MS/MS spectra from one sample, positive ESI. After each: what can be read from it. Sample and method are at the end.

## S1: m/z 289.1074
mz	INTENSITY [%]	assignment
107.0497	4
127.0395	4	C6H7O3+
130.0656	3
132.0451	4
137.0604	5	C8H9O2+
144.1022	3
168.0573	7
183.0806	3
185.0605	4	C12H9O2+
187.0755	4	C12H11O2+
196.0525	5
200.0832	3
211.0759	12	C14H11O2+ (C2H6O3 lost)
213.0550	12	C13H9O3+ (C3H8O2 lost)
226.0634	3
227.0711	4
228.0784	8
243.0780	16
253.0875	5	C16H13O3+ (2 H2O lost)
259.0977	5	C15H15O4+ (CH2O lost)
271.0974	100	C16H15O4+ (H2O lost)
272.1004	20
-> C16H17O5+; most likely C16H16O5 as [M+H]+. No structure assigned. Confidence 0.95. It comes off at 4.8 min.

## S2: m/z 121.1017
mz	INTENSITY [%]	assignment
53.0395	10	C4H5+ (C5H8 lost)
55.0187	5
65.0395	17	C5H5+ (C4H8 lost)
66.0472	13
67.0551	16	C5H7+ (C4H6 lost)
79.0550	43	C6H7+ (C3H6 lost)
80.0502	6
91.0549	63	C7H7+ (C2H6 lost)
92.0583	7
93.0456	5
93.0706	100	C7H9+ (C2H4 lost)
94.0421	36
94.0658	25
94.0739	13
95.0500	11
103.0549	29
104.0583	5
105.0705	56	C8H9+ (CH4 lost)
106.0737	5
111.0449	7
119.0859	9
121.1017	90	precursor
-> Ion formula C9H13+; adduct and structure open. Confidence 0.96. It comes off at 4.7 min.

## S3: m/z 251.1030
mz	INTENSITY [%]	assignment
87.0448	40	C4H7O2+
94.0658	8	C6H8N+
98.9849	31
108.0451	18	C6H6NO+
118.0658	10	C8H8N+
120.0451	7	C7H6NO+
144.0659	14	C6H10NO3+
146.0604	13	C9H8NO+
148.0397	12	C8H6NO2+
165.0663	26	C8H9N2O2+ (C4H6O2 lost)
174.0554	7	C10H8NO2+ (C2H7NO2 lost)
178.0498	10	C9H8NO3+ (C3H7NO lost)
187.0874	10	C11H11N2O+ (CH2O2 + H2O lost)
191.0828	13	C10H11N2O2+ (C2H4O2 lost)
194.0815	8	C10H12NO3+ (C2H3NO lost)
203.1183	17
206.0822	19	C11H12NO3+ (CH3NO lost)
215.0826	7	C12H11N2O2+ (2 H2O lost)
233.0953	8
234.0764	9	C12H12NO4+ (NH3 lost)
234.1132	8
251.1031	100	precursor
-> Ion formula C12H15N2O4+; adduct and structure open. Confidence 0.99. It comes off at 4.9 min.

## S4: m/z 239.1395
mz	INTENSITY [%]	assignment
81.0343	7	C5H5O+
84.0815	7	C5H10N+
86.0972	35	C5H12N+
89.0604	100
90.0633	5
107.0708	7	C4H11O3+
108.0450	40	C6H6NO+
121.0652	6	C8H9O+
126.0555	54	C6H8NO2+
127.0593	6
132.1024	17	C6H14NO2+
133.0863	37
134.0979	7	C9H12N+
176.1068	6
180.1029	5	C10H14NO2+ (C2H5NO lost)
193.1341	61	C11H17N2O+ (CH2O2 lost)
194.0806	7
194.1373	12
204.1026	5	C12H14NO2+ (H2O + NH3 lost)
222.0766	10
222.1124	10
239.1402	44	precursor
-> Ion formula C12H19N2O3+; adduct and structure open. Class: Carboxylic acids and derivatives. Confidence 0.99. It comes off at 4.7 min.

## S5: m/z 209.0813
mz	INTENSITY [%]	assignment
83.0499	5	C5H7O+
91.0549	4	C7H7+
93.0705	4	C7H9+
95.0498	5	C6H7O+
103.0548	24	C8H7+
109.0654	3
121.0655	5	C8H9O+ (C3H4O3 lost)
121.1017	4	C9H13+ (C2O4 lost)
124.0396	3
131.0497	80	C9H7O+ (C2H6O3 lost)
132.0529	9
136.0759	3
137.0603	3
149.0597	4
163.0758	77	C10H11O2+ (CH2O2 lost)
164.0811	11
164.1074	11
177.0555	5	C10H9O3+ (CH4O lost)
191.0707	100	C11H11O3+ (H2O lost)
192.0753	17
192.1017	11
209.0806	44	precursor
-> Ion formula C11H13O4+; adduct and structure open. Confidence 1.00. It comes off at 4.9 min.

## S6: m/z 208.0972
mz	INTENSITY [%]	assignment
83.0499	5	C5H7O+
83.0863	4
93.0706	5	C7H9+
95.0499	6	C6H7O+
103.0548	20	C8H7+
107.0497	5	C7H7O+
107.0863	5	C8H11+
109.0653	4	C7H9O+ (C4H5NO2 lost)
121.0654	6	C8H9O+ (C3H5NO2 lost)
121.1018	7	C9H13+ (C2HNO3 lost)
131.0496	72	C9H7O+ (C2H7NO2 lost)
137.0604	4	C8H9O2+ (C3H5NO lost)
149.0606	8	C9H9O2+ (C2H5NO lost)
149.0965	5	C10H13O+ (CHNO2 lost)
159.0442	4
163.0757	78	C10H11O2+ (CH3NO lost)
167.1435	5
177.0551	8	C10H9O3+ (CH5N lost)
190.0864	5	C11H12NO2+ (H2O lost)
191.0706	100	C11H11O3+ (NH3 lost)
192.1024	5
208.0970	15	precursor
-> Ion formula C11H14NO3+; adduct and structure open. Confidence 0.95. It comes off at 4.9 min.

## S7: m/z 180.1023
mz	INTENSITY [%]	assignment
79.0550	5	C6H7+
85.0292	6	C4H5O2+ (C6H9N lost)
87.0449	4
93.0706	3
94.0295	4	C5H4NO+ (C5H10O lost)
95.0498	3
103.0550	3
105.0705	100	C8H9+ (C2H5NO2 lost)
106.0738	13
107.0498	7	C7H7O+ (C3H7NO lost)
108.0452	4	C6H6NO+ (C4H8O lost)
121.0653	5	C8H9O+ (C2H5NO lost)
126.0555	6	C6H8NO2+ (C4H6 lost)
134.0606	6	C8H8NO+ (C2H6O lost)
134.0968	4
135.0809	5	C9H11O+ (CH3NO lost)
135.0921	9
136.0760	4	C8H10NO+ (C2H4O lost)
162.0553	3
163.0755	4
163.0872	12
180.1010	9	precursor
-> Ion formula C10H14NO2+; adduct and structure open. Confidence 1.00. It comes off at 4.7 min.

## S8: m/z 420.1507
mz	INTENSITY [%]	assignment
70.0660	16
85.0292	12	C4H5O2+
97.0290	4	C5H5O2+
100.0222	5
107.0498	100	C7H7O+
108.0532	7
133.0653	9	C9H9O+
137.0601	55	C8H9O2+
138.0639	5
146.0275	11
161.0602	22	C10H9O2+
164.0711	4
177.0332	6
177.0554	6	C10H9O3+
188.0378	4
195.0658	27	C10H11O4+
205.0501	17	C11H9O4+
213.1239	14
223.0607	16	C11H11O5+
241.0714	27	C11H13O6+
248.0594	7
266.0701	24
-> C17H26NO11+; most likely C17H22O11 as [M+NH4]+. No structure assigned. Confidence 1.00. It comes off at 4.7 min.

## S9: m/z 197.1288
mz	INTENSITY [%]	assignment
84.0815	47	C5H10N+
91.0549	8	C7H7+
95.0499	22	C6H7O+
123.0446	32	C7H7O2+ (C3H10N2 lost)
130.0869	13	C6H12NO2+ (C4H5N lost)
134.0969	100	C9H12N+ (CH5NO2 lost)
135.1005	13
136.0761	9	C8H10NO+ (C2H7NO lost)
137.0606	11	C8H9O2+ (C2H8N2 lost)
138.0636	7
140.0472	51
147.0445	49
148.0478	6
151.0397	6
151.0758	12	C9H11O2+ (CH6N2 lost)
152.0706	9	C8H10NO2+ (C2H7N lost)
155.0706	45
179.0697	9
180.0649	6
180.1016	6
181.0500	6
197.1293	28	precursor
-> C10H17N2O2+; most likely C10H16N2O2 as [M+H]+. No structure assigned. Class: Carboxylic acids and derivatives. Confidence 0.96. It comes off at 4.8 min.
Ranked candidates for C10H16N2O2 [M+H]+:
  alpha-Amino-1H-pyrrole-1-hexanoic acid, NC(CCCCn1cccc1)C(=O)O 0.41
  Amyclenomycin, NC1C=CC(CCC(N)C(=O)O)C=C1 0.05
  other 0.54

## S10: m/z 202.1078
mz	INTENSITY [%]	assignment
70.0660	55	C4H8N+
79.0550	68	C6H7+
86.0971	49	C5H12N+
87.0449	51	C4H7O2+
93.0706	59	C7H9+
97.0291	60	C5H5O2+
101.0604	73	C5H9O2+
107.0497	99	C7H7O+ (C2H9NO3 lost)
107.0864	50	C8H11+ (CH5NO4 lost)
111.0445	63	C6H7O2+ (C3H9NO2 lost)
114.0919	100	C6H12NO+ (C3H4O3 lost)
121.0653	70	C8H9O+ (CH7NO3 lost)
121.1019	66
122.0607	54	C7H8NO+ (C2H8O3 lost)
129.0553	80	C6H9O3+ (C3H7NO lost)
135.0809	79
147.0807	71
153.0912	49
157.0650	66
175.0748	56
184.1000	60
202.1077	97	precursor
-> Ion formula C9H16NO4+; adduct and structure open. Confidence 1.00. It comes off at 4.8 min.

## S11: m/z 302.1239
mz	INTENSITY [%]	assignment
67.0551	16	C5H7+
69.0343	10	C4H5O+
69.0709	4	C5H9+
81.0342	5	C5H5O+
85.0292	37	C4H5O2+
95.0499	42	C6H7O+
96.0535	4
97.0291	33	C5H5O2+
103.0396	5	C4H7O3+
109.0289	7	C6H5O2+
112.0763	26	C6H10NO+
127.0394	8	C6H7O3+
140.0710	100	C7H10NO2+
141.0747	8
145.0497	4
154.0864	6	C8H12NO2+
182.0818	66	C9H12NO3+
183.0852	8
206.0815	12	C11H12NO3+ (C2H8O4 lost)
248.0927	9	C13H14NO4+ (3 H2O lost)
302.1241	10	precursor
-> Ion formula C13H20NO7+; adduct and structure open. Confidence 1.00. It comes off at 4.8 min.

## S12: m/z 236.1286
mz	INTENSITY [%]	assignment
69.0343	5	C4H5O+
70.0660	5	C4H8N+
85.0292	40	C4H5O2+
87.0686	6
91.0548	7	C7H7+
97.0292	11	C5H5O2+
103.0548	5	C8H7+
107.0498	5	C7H7O+
119.0735	37	C8H9N+•
120.0812	5	C8H10N+
127.0396	10	C6H7O3+
131.0498	4
131.0858	4
132.0813	5	C9H10N+
145.0498	8
172.1123	12	C12H14N+ (CH2O2 + H2O lost)
178.0865	7	C10H12NO2+ (C3H6O lost)
190.1231	100	C12H16NO+ (CH2O2 lost)
191.0826	8
191.1267	20
208.0976	4	C11H14NO3+ (C2H4 lost)
236.1287	26	precursor
-> C13H18NO3+; most likely C13H17NO3 as [M+H]+. No structure assigned. Class: Carboxylic acids and derivatives. Confidence 0.97. It comes off at 4.9 min.

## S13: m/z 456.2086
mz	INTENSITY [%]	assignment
69.0342	11	C4H5O+
69.0706	12	C5H9+
70.0661	18
72.0815	11
82.0659	10
84.0816	11
85.0291	42	C4H5O2+
97.0293	16	C5H5O2+
97.0655	32	C6H9O+
99.0811	11	C6H11O+
109.0287	13	C6H5O2+
110.0718	16
115.0759	100	C6H11O2+
127.0397	22	C6H7O3+
128.0713	41
145.0498	13	C6H9O4+
205.0710	6	C8H13O6+
259.1180	10	C12H19O6+
277.1296	52	C12H21O7+
278.1325	6
332.1346	13
456.2046	17	precursor
-> Ion formula C18H34NO12+; adduct and structure open. Confidence 0.99. It comes off at 4.9 min.

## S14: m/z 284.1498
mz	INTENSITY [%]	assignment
69.0342	7	C4H5O+
81.0343	6	C5H5O+
86.0608	9	C4H8NO+
95.0498	11	C6H7O+
97.0292	10	C5H5O2+
105.0705	90	C8H9+
106.0741	9
107.0498	7	C7H7O+
109.0290	7	C6H5O2+
123.0445	10	C7H7O2+
127.0394	8	C6H7O3+
133.0647	7	C9H9O+
134.0970	100	C9H12N+
135.1006	11
140.0710	16	C7H10NO2+
178.0868	7	C10H12NO2+
206.0821	18	C11H12NO3+ (C3H10O2 lost)
248.1290	6	C14H18NO3+ (2 H2O lost)
266.1035	8
266.1393	44	C14H20NO4+ (H2O lost)
267.1442	8
284.1495	40	precursor
-> C14H22NO5+; most likely C14H21NO5 as [M+H]+. No structure assigned. Confidence 0.99. It comes off at 4.9 min.

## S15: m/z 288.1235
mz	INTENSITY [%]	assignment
91.0549	3
107.0497	100	C7H7O+
108.0530	9
119.0497	9	C8H7O+
123.0445	17	C7H7O2+
136.0761	52	C8H10NO+
137.0796	5
144.1023	14
147.0444	9	C9H7O2+
165.0551	42	C9H9O3+
166.0586	5
182.0817	71	C9H12NO3+
183.0851	9
-> C16H18NO4+; most likely C16H17NO4 as [M+H]+. No structure assigned. Class: Carboxylic acids and derivatives. Confidence 1.00. It comes off at 4.8 min.

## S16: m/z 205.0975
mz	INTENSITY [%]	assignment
69.0343	4
85.0291	7
118.0656	23	C8H8N+ (C3H5NO2 lost)
132.0812	9	C9H10N+ (C2H3NO2 lost)
143.0735	3
144.0812	18	C10H10N+ (CH3NO2 lost)
146.0604	90	C9H8NO+ (C2H5NO lost)
147.0639	12
159.0921	10	C10H11N2+ (CH2O2 lost)
170.0605	7	C11H8NO+ (H2O + NH3 lost)
188.0710	100	C11H10NO2+ (NH3 lost)
189.0745	19
-> Neutral formula C11H12N2O2 ([M+H]+); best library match Tryptophan, SMILES NC(Cc1c[nH]c2ccccc12)C(=O)O. The isomer O=C(O)CNCc1c[nH]c2ccccc12 fits about as well. Class: Organoheterocyclic compounds > Indoles and derivatives. It comes off at 4.9 min.

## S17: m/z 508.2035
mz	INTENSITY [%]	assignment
69.0343	10	C4H5O+
81.0343	8	C5H5O+
85.0292	18	C4H5O2+
97.0291	7	C5H5O2+
99.0447	4
107.0498	100	C7H7O+
108.0532	8
109.0290	17	C6H5O2+
127.0395	11	C6H7O3+
145.0499	13	C6H9O4+
187.0607	17	C8H11O5+
205.0713	36	C8H13O6+
206.0751	4
-> C21H34NO13+; most likely C21H30O13 as [M+NH4]+. No structure assigned. Confidence 1.00. It comes off at 4.9 min.

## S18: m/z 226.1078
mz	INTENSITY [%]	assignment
69.0708	6	C5H9+
96.0813	3
100.1128	13
103.0549	19	C8H7+
131.0497	69	C9H7O+ (C2H9NO3 lost)
132.0530	8
137.0602	58	C8H9O2+ (C3H7NO2 lost)
138.0636	8
149.0598	4
159.0443	4
163.0757	76	C10H11O2+ (CH5NO2 lost)
164.0791	13
167.0707	13	C9H11O3+ (C2H5NO lost)
177.0551	5	C10H9O3+ (CH7NO lost)
180.0660	4
191.0707	100	C11H11O3+ (H2O + NH3 lost)
192.0742	19
195.0658	3
209.0810	44	C11H13O4+ (NH3 lost)
209.1655	4
210.0850	6
226.1081	9	precursor
-> Ion formula C11H16NO4+; adduct and structure open. Confidence 1.00. It comes off at 4.9 min.

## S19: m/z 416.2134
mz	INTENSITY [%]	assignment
70.0659	14
72.0816	73
84.0814	10
85.0292	48	C4H5O2+
86.0972	100
87.0559	7
97.0289	9	C5H5O2+
127.0395	17	C6H7O3+
129.1027	13
133.0613	24
145.0499	31	C6H9O4+
157.1340	19
163.0604	11	C6H11O5+
185.1288	21
185.1650	8
189.1232	4
199.1803	8
201.1235	4
213.1599	7
227.1760	4
232.1297	22
284.1978	8
-> Ion formula C16H34NO11+; adduct and structure open. Confidence 0.99. It comes off at 5.0 min.

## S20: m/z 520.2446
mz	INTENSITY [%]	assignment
56.0504	20	C3H6N+
61.0115	12	C2H5S+
83.0611	30	C4H7N2+
84.0451	95	C4H6NO+
86.0972	76	C5H12N+
101.0716	55	C4H9N2O+
104.0535	72	C4H10NS+
124.1126	22	C8H14N+
130.0504	28	C5H8NO3+
148.0608	16	C5H10NO4+
149.0748	14	C5H13N2OS+
169.1340	60	C9H17N2O+
217.1374	28	C10H21N2OS+
241.0825	25	C10H13N2O5+
245.1327	15	C11H21N2O2S+
258.1092	81	C10H16N3O5+
259.0918	36	C14H15N2OS+
276.1199	100	C10H18N3O6+
277.1232	14
373.1915	34
407.1613	11	C15H27N4O7S+
520.2441	64	precursor
-> C21H38N5O8S+; most likely C21H37N5O8S as [M+H]+. No structure assigned. Class: Polypeptides. Confidence 1.00. It comes off at 4.8 min.
Ranked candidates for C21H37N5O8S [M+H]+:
  CCC(C)C(N)C(=O)NC(CCSC)C(=O)NC(CCC(N)=O)C(=O)NC(CCC(=O)O)C(=O)O (in silico) 0.13
  other 0.87

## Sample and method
Source: Cyrtopodium glutiniferum
MS platform: Q Exactive Plus
Preparation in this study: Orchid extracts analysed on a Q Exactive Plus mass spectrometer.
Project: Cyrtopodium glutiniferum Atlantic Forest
